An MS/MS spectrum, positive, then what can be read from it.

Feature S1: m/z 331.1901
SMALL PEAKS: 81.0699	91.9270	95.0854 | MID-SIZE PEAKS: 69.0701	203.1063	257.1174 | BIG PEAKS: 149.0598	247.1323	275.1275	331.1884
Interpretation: Ion formula probably C20H27O4+. tR 335 s.
Peak assignments: 69.0701 C5H9+; 81.0699 C6H9+; 95.0854 C7H11+; 149.0598 C9H9O2+; 203.1063 C13H15O2+; 247.1323 C15H19O3+ (loss of C5H8O); 257.1174 C16H17O3+ (loss of C4H10O); 275.1275 C16H19O4+ (loss of C4H8); 331.1884 C20H27O4+ (precursor)
